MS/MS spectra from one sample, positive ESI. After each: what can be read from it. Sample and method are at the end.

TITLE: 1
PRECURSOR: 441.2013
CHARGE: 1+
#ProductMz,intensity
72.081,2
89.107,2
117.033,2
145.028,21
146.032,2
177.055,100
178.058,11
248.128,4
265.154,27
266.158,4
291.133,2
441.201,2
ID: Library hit: Diferuloyl putrescine; C24H28N2O6; [M+H]+; COc1cc(C=CC(=O)NCCCCNC(=O)C=Cc2ccc(O)c(OC)c2)ccc1O. Belongs to Benzenoids > Phenols. Eluted at 191 s.
Annotated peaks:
- 441.201 C24H29N2O6+ precursor
- 291.133 C15H19N2O4+
- 265.154 C14H21N2O3+
- 248.128 C14H18NO3+
- 177.055 C10H9O3+ feruloyl acylium
- 145.028 C9H5O2+
- 117.033 C8H5O+

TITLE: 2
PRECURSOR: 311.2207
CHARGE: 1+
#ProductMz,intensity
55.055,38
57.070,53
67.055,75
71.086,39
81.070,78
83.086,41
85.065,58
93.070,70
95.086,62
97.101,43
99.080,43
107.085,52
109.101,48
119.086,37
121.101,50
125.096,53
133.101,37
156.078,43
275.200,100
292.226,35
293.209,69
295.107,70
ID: Formula only (level 4): ion C18H31O4+; adduct uncertain. Eluted at 191 s.
Annotated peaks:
- 275.200 C18H27O2+ loss of 2 H2O
- 133.101 C10H13+
- 125.096 C8H13O+
- 119.086 C9H11+
- 109.101 C8H13+
- 107.085 C8H11+
- 99.080 C6H11O+
- 97.101 C7H13+
- 95.086 C7H11+
- 93.070 C7H9+
- 85.065 C5H9O+
- 83.086 C6H11+
- 81.070 C6H9+
- 71.086 C5H11+
- 67.055 C5H7+
- 57.070 C4H9+
- 55.055 C4H7+

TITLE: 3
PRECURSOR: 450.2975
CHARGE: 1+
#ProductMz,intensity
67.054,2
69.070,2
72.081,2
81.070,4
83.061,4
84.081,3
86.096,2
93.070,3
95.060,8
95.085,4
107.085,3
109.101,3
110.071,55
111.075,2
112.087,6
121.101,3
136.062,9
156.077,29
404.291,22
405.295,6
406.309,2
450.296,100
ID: Likely formula C24H39N3O5 ([M+H]+, ion C24H40N3O5+). Eluted at 196 s.
Annotated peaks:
- 450.296 C24H40N3O5+ precursor
- 406.309 C23H40N3O3+ loss of CO2
- 404.291 C23H38N3O3+ loss of CH2O2
- 156.077 C6H10N3O2+
- 112.087 C5H10N3+
- 110.071 C5H8N3+
- 109.101 C8H13+
- 107.085 C8H11+
- 95.085 C7H11+
- 95.060 C5H7N2+
- 93.070 C7H9+
- 86.096 C5H12N+
- 84.081 C5H10N+
- 83.061 C4H7N2+
- 81.070 C6H9+
- 72.081 C4H10N+
- 69.070 C5H9+
- 67.054 C5H7+

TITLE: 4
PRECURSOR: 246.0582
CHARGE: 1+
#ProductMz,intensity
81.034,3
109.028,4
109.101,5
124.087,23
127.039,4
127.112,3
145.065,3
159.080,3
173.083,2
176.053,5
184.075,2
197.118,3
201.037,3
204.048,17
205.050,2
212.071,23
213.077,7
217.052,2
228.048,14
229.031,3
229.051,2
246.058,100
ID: Likely formula C13H11NO2S ([M+H]+, ion C13H12NO2S+). Eluted at 200 s.
Annotated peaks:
- 246.058 C13H12NO2S+ precursor
- 229.031 C13H9O2S+ loss of NH3
- 228.048 C13H10NOS+ loss of H2O
- 213.077 C13H11NO2+•
- 212.071 C13H10NO2+ loss of H2S
- 204.048 C11H10NOS+ loss of C2H2O
- 201.037 C12H9OS+ loss of CH3NO
- 184.075 C12H10NO+ loss of CH2OS
- 176.053 C10H10NS+ loss of C3H2O2
- 173.083 C11H11NO+•
- 159.080 C11H11O+ loss of C2HNOS
- 145.065 C10H9O+
- 109.028 C6H5O2+
- 81.034 C5H5O+

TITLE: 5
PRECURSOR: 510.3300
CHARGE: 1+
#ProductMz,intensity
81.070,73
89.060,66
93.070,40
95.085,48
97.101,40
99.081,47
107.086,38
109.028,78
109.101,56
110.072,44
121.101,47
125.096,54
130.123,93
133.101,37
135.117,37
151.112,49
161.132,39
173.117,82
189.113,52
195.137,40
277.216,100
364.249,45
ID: The ion is C24H48NO10+. Eluted at 200 s.
Annotated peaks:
- 364.249 C21H34NO4+
- 277.216 C18H29O2+
- 195.137 C12H19O2+
- 189.113 C9H17O4+
- 173.117 C9H17O3+
- 161.132 C12H17+
- 151.112 C10H15O+
- 135.117 C10H15+
- 133.101 C10H13+
- 125.096 C8H13O+
- 109.101 C8H13+
- 109.028 C6H5O2+
- 107.086 C8H11+
- 99.081 C6H11O+
- 97.101 C7H13+
- 95.085 C7H11+
- 93.070 C7H9+
- 89.060 C4H9O2+
- 81.070 C6H9+

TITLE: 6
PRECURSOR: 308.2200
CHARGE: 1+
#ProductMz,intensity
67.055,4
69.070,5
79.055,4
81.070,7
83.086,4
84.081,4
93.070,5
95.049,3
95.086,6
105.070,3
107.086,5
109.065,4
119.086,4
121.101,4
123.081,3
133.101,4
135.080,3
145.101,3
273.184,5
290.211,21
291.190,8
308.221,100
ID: The ion is C18H30NO3+. Eluted at 202 s.
Annotated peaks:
- 308.221 C18H30NO3+ precursor
- 290.211 C18H28NO2+ loss of H2O
- 273.184 C18H25O2+ loss of H2O + NH3
- 145.101 C11H13+
- 135.080 C9H11O+
- 133.101 C10H13+
- 123.081 C8H11O+
- 119.086 C9H11+
- 109.065 C7H9O+
- 107.086 C8H11+
- 105.070 C8H9+
- 95.086 C7H11+
- 95.049 C6H7O+
- 93.070 C7H9+
- 83.086 C6H11+
- 81.070 C6H9+
- 79.055 C6H7+
- 69.070 C5H9+
- 67.055 C5H7+

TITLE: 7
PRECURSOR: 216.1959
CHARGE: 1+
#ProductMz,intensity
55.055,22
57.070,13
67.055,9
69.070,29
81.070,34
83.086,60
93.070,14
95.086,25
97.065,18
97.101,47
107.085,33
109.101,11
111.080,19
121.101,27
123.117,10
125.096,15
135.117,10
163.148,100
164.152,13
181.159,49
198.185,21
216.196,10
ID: The ion is C12H26NO2+. Eluted at 206 s.
Annotated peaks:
- 216.196 C12H26NO2+ precursor
- 198.185 C12H24NO+ loss of H2O
- 181.159 C12H21O+ loss of H2O + NH3
- 163.148 C12H19+ loss of 2 H2O + NH3
- 135.117 C10H15+ loss of C2H11NO2
- 123.117 C9H15+ loss of C3H11NO2
- 111.080 C7H11O+
- 109.101 C8H13+
- 107.085 C8H11+
- 97.101 C7H13+
- 97.065 C6H9O+
- 95.086 C7H11+
- 93.070 C7H9+
- 83.086 C6H11+
- 81.070 C6H9+
- 69.070 C5H9+
- 67.055 C5H7+
- 57.070 C4H9+
- 55.055 C4H7+

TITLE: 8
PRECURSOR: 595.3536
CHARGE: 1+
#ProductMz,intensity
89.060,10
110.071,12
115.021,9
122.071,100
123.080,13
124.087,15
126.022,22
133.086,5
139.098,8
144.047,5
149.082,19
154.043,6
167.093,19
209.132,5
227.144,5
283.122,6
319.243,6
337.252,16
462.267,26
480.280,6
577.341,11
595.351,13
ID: Formula C28H44F2N8O4 ([M+H]+), rings plus double bonds: 10. No structure assigned. Eluted at 207 s.
Annotated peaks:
- 595.351 C28H45F2N8O4+ precursor
- 577.341 C28H43F2N8O3+ loss of H2O
- 167.093 C7H11N4O+
- 154.043 C3H6F2N3O2+
- 144.047 C3H8F2NO3+
- 139.098 C6H11N4+
- 123.080 C8H11O+
- 122.071 C6H8N3+
- 115.021 C2H5F2O3+

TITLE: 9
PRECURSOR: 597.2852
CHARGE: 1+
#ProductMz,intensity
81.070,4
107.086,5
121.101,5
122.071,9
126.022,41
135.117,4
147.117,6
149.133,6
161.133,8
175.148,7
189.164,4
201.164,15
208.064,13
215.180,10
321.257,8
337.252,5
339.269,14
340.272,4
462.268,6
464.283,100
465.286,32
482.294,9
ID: [M+NH4]+ of C26H45NO9S2: Taurochenodeoxycholic acid 3-sulfate, CC(CCC(=O)NCCS(=O)(=O)O)C1CCC2C3C(O)CC4CC(OS(=O)(=O)O)CCC4(C)C3CCC12C, or an isomer much like it. Eluted at 209 s.
Ranked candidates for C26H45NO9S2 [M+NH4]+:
- Taurochenodeoxycholic acid 3-sulfate, CC(CCC(=O)NCCS(=O)(=O)O)C1CCC2C3C(O)CC4CC(OS(=O)(=O)O)CCC4(C)C3CCC12C (0.38)
- Taurochenodeoxycholic acid 7-sulfate, CC(CCC(=O)NCCS(=O)(=O)O)C1CCC2C3C(OS(=O)(=O)O)CC4CC(O)CCC4(C)C3CCC12C (0.12)
- taurodeoxycholic acid 3-sulfate, CC(CCC(=O)NCCS(=O)(=O)O)C1CCC2C3CCC4CC(OS(=O)(=O)O)CCC4(C)C3CC(O)C12C (0.09)
- something else (0.41)
Annotated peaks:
- 482.294 C23H48NO5S2+
- 464.283 C22H42NO9+
- 339.269 C24H35O+
- 215.180 C16H23+
- 208.064 C7H14NO4S+
- 201.164 C15H21+
- 175.148 C13H19+
- 161.133 C12H17+
- 149.133 C11H17+
- 147.117 C11H15+
- 135.117 C10H15+
- 126.022 C2H8NO3S+
- 107.086 C8H11+
- 81.070 C6H9+

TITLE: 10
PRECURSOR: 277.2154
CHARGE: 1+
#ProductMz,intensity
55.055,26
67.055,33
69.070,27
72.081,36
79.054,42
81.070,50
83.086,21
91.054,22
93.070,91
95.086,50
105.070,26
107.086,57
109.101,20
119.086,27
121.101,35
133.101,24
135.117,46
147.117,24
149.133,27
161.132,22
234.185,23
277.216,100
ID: Level 4: C18H29O2+. Eluted at 209 s.
Annotated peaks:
- 277.216 C18H29O2+ precursor
- 161.132 C12H17+
- 149.133 C11H17+
- 147.117 C11H15+
- 135.117 C10H15+
- 133.101 C10H13+
- 119.086 C9H11+
- 109.101 C8H13+
- 107.086 C8H11+
- 105.070 C8H9+
- 95.086 C7H11+
- 93.070 C7H9+
- 91.054 C7H7+
- 83.086 C6H11+
- 81.070 C6H9+
- 79.054 C6H7+
- 69.070 C5H9+
- 67.055 C5H7+
- 55.055 C4H7+

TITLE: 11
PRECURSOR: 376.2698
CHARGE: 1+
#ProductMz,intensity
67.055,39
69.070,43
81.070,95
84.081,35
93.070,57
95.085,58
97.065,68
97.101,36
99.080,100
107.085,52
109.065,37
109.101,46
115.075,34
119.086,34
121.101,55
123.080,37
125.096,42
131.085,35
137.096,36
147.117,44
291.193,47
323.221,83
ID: The ion is C19H38NO6+. Eluted at 209 s.
Annotated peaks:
- 323.221 C19H31O4+ loss of 2 H2O + NH3
- 291.193 C18H27O3+ loss of CH11NO3
- 147.117 C11H15+
- 137.096 C9H13O+
- 131.085 C10H11+
- 125.096 C8H13O+
- 123.080 C8H11O+
- 119.086 C9H11+
- 115.075 C6H11O2+
- 109.101 C8H13+
- 109.065 C7H9O+
- 107.085 C8H11+
- 99.080 C6H11O+
- 97.101 C7H13+
- 97.065 C6H9O+
- 95.085 C7H11+
- 93.070 C7H9+
- 81.070 C6H9+
- 69.070 C5H9+
- 67.055 C5H7+

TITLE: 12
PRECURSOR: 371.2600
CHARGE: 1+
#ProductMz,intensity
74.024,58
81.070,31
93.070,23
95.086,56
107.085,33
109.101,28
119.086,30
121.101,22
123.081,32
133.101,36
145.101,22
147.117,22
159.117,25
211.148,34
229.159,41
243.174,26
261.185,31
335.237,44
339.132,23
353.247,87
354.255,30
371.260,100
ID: The ion is C24H35O3+. Class: Steroids and steroid derivatives. Eluted at 212 s.
Annotated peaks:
- 371.260 C24H35O3+ precursor
- 354.255 C24H34O2+•
- 353.247 C24H33O2+ loss of H2O
- 335.237 C24H31O+ loss of 2 H2O
- 261.185 C17H25O2+
- 243.174 C17H23O+
- 229.159 C16H21O+
- 211.148 C16H19+
- 159.117 C12H15+
- 147.117 C11H15+
- 145.101 C11H13+
- 133.101 C10H13+
- 123.081 C8H11O+
- 119.086 C9H11+
- 109.101 C8H13+
- 107.085 C8H11+
- 95.086 C7H11+
- 93.070 C7H9+
- 81.070 C6H9+

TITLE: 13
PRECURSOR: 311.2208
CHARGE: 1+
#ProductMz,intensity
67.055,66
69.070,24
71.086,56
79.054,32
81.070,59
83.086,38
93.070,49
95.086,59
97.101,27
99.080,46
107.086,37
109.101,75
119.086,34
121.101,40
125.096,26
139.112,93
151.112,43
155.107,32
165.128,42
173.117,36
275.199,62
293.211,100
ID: Formula only (level 4): ion C18H31O4+; adduct uncertain. Eluted at 212 s.
Annotated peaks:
- 293.211 C18H29O3+ loss of H2O
- 275.199 C18H27O2+ loss of 2 H2O
- 173.117 C9H17O3+
- 165.128 C11H17O+
- 155.107 C9H15O2+
- 151.112 C10H15O+
- 139.112 C9H15O+
- 125.096 C8H13O+
- 119.086 C9H11+
- 109.101 C8H13+
- 107.086 C8H11+
- 99.080 C6H11O+
- 97.101 C7H13+
- 95.086 C7H11+
- 93.070 C7H9+
- 83.086 C6H11+
- 81.070 C6H9+
- 79.054 C6H7+
- 71.086 C5H11+
- 69.070 C5H9+
- 67.055 C5H7+

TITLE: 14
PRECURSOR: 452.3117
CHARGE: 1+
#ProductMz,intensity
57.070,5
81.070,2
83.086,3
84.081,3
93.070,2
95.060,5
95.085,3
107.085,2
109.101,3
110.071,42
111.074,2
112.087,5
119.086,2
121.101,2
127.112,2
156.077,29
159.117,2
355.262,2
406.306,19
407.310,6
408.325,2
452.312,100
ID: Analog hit: His-CA | CC(CCC(=O)NC(Cc1c[nH]cn1)C(=O)O)C1CCC2C3C(O)CC4CC(O)CCC4(C)C3CC(O)C12C | [M+H-H2O]+ | delta -76.0313 | -C6H4. (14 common, 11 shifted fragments) That gives C24H42N3O5+. The scaffold is a hypothesis. Eluted at 216 s.
Annotated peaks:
- 452.312 C24H42N3O5+ precursor
- 159.117 C12H15+
- 156.077 C6H10N3O2+
- 119.086 C9H11+
- 112.087 C5H10N3+
- 110.071 C5H8N3+
- 109.101 C8H13+
- 107.085 C8H11+
- 95.085 C7H11+
- 95.060 C5H7N2+
- 93.070 C7H9+
- 83.086 C6H11+
- 81.070 C6H9+
- 57.070 C4H9+

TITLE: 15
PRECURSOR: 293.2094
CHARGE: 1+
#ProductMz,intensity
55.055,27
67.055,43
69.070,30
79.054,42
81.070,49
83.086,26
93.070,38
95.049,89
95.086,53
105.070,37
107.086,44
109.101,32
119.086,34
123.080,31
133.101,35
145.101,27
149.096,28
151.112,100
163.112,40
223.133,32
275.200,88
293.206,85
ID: The ion is best explained as C18H29O3+. Eluted at 217 s.
Annotated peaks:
- 275.200 C18H27O2+ loss of H2O
- 223.133 C13H19O3+ loss of C5H10
- 163.112 C11H15O+
- 151.112 C10H15O+
- 149.096 C10H13O+
- 145.101 C11H13+
- 133.101 C10H13+
- 123.080 C8H11O+
- 119.086 C9H11+
- 109.101 C8H13+
- 107.086 C8H11+
- 105.070 C8H9+
- 95.086 C7H11+
- 95.049 C6H7O+
- 93.070 C7H9+
- 83.086 C6H11+
- 81.070 C6H9+
- 79.054 C6H7+
- 69.070 C5H9+
- 67.055 C5H7+
- 55.055 C4H7+

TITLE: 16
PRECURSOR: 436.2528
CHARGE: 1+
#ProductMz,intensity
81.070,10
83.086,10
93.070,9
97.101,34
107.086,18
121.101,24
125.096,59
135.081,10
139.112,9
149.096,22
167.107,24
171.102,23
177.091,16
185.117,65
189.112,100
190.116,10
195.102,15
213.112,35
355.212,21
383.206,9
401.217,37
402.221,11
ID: Likely formula C20H34O9 ([M+NH4]+, ion C20H38NO9+). Eluted at 219 s.
Annotated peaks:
- 401.217 C20H33O8+ loss of H2O + NH3
- 383.206 C20H31O7+ loss of 2 H2O + NH3
- 355.212 C19H31O6+ loss of CH7NO3
- 213.112 C11H17O4+
- 195.102 C11H15O3+
- 189.112 C9H17O4+
- 185.117 C10H17O3+
- 177.091 C11H13O2+
- 171.102 C9H15O3+
- 167.107 C10H15O2+
- 149.096 C10H13O+
- 139.112 C9H15O+
- 135.081 C9H11O+
- 125.096 C8H13O+
- 107.086 C8H11+
- 97.101 C7H13+
- 93.070 C7H9+
- 83.086 C6H11+
- 81.070 C6H9+

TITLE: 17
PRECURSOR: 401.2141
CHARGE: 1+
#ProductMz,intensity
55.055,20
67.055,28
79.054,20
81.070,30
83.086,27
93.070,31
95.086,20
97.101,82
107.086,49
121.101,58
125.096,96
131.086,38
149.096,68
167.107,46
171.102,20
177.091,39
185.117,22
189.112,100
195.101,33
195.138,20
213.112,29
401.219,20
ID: Likely formula C20H32O8 ([M+H]+, ion C20H33O8+). Eluted at 219 s.
Annotated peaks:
- 401.219 C20H33O8+ precursor
- 213.112 C11H17O4+
- 195.138 C12H19O2+
- 195.101 C11H15O3+
- 189.112 C9H17O4+
- 185.117 C10H17O3+
- 177.091 C11H13O2+
- 171.102 C9H15O3+
- 167.107 C10H15O2+
- 149.096 C10H13O+
- 131.086 C10H11+
- 125.096 C8H13O+
- 107.086 C8H11+
- 97.101 C7H13+
- 95.086 C7H11+
- 93.070 C7H9+
- 83.086 C6H11+
- 81.070 C6H9+
- 79.054 C6H7+
- 67.055 C5H7+
- 55.055 C4H7+

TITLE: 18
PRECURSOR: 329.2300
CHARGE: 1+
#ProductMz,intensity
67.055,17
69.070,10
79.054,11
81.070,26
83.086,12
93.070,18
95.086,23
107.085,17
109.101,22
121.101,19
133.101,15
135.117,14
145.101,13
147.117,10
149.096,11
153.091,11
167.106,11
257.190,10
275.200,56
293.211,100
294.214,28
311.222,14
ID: The ion is C18H33O5+. Eluted at 221 s.
Annotated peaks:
- 311.222 C18H31O4+ loss of H2O
- 293.211 C18H29O3+ loss of 2 H2O
- 275.200 C18H27O2+ loss of 3 H2O
- 257.190 C18H25O+ loss of H8O4
- 167.106 C10H15O2+
- 153.091 C9H13O2+
- 149.096 C10H13O+
- 147.117 C11H15+
- 145.101 C11H13+
- 135.117 C10H15+
- 133.101 C10H13+
- 109.101 C8H13+
- 107.085 C8H11+
- 95.086 C7H11+
- 93.070 C7H9+
- 83.086 C6H11+
- 81.070 C6H9+
- 79.054 C6H7+
- 69.070 C5H9+
- 67.055 C5H7+

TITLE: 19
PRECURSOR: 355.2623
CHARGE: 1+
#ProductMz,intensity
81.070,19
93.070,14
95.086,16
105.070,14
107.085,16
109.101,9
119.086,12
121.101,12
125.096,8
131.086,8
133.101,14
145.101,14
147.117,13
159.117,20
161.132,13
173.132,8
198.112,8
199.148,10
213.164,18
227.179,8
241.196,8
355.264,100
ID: The ion is C24H35O2+. Class: Steroids and steroid derivatives. May be an in-source fragment. Eluted at 221 s.
Annotated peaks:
- 355.264 C24H35O2+ precursor
- 241.196 C18H25+
- 227.179 C17H23+
- 213.164 C16H21+
- 199.148 C15H19+
- 173.132 C13H17+
- 161.132 C12H17+
- 159.117 C12H15+
- 147.117 C11H15+
- 145.101 C11H13+
- 133.101 C10H13+
- 131.086 C10H11+
- 125.096 C8H13O+
- 119.086 C9H11+
- 109.101 C8H13+
- 107.085 C8H11+
- 105.070 C8H9+
- 95.086 C7H11+
- 93.070 C7H9+
- 81.070 C6H9+

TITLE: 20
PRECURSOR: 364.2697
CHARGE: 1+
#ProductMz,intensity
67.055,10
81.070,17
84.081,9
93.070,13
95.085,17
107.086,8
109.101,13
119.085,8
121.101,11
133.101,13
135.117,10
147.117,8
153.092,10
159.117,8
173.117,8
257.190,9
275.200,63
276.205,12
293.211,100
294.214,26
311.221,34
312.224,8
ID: Likely formula C18H34O6 ([M+NH4]+, ion C18H38NO6+). Class: Fatty Acyls. Eluted at 222 s.
Ranked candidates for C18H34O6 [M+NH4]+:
- Phloionic acid, O=C(O)CCCCCCCC(O)C(O)CCCCCCCC(=O)O (0.46)
- something else (0.54)
Annotated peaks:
- 311.221 C18H31O4+ loss of 2 H2O + NH3
- 293.211 C18H29O3+ loss of H9NO3
- 275.200 C18H27O2+ loss of H11NO4
- 173.117 C9H17O3+
- 159.117 C12H15+
- 153.092 C9H13O2+
- 147.117 C11H15+
- 135.117 C10H15+
- 133.101 C10H13+
- 119.085 C9H11+
- 109.101 C8H13+
- 107.086 C8H11+
- 95.085 C7H11+
- 93.070 C7H9+
- 81.070 C6H9+
- 67.055 C5H7+

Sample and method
Source: Mus musculus
Instrument: Q Exactive
Preparation in this study: Fecal samples extracted and analysed by C18 reversed-phase UHPLC on a Thermo Q Exactive, positive-mode LC-MS/MS.
Sample metadata: strain: C57BL/6N; latitude and longitude as deposited: 42.06 N, 87.67 W; treatment: sleep disruption; method: C18 RP UHPLC, Q Exactive, positive mode; time: before sleep disruption; material: feces; medium: regular chow diet
Project: ONR MouseStudy
Tags: Sleep Disruption
Accession: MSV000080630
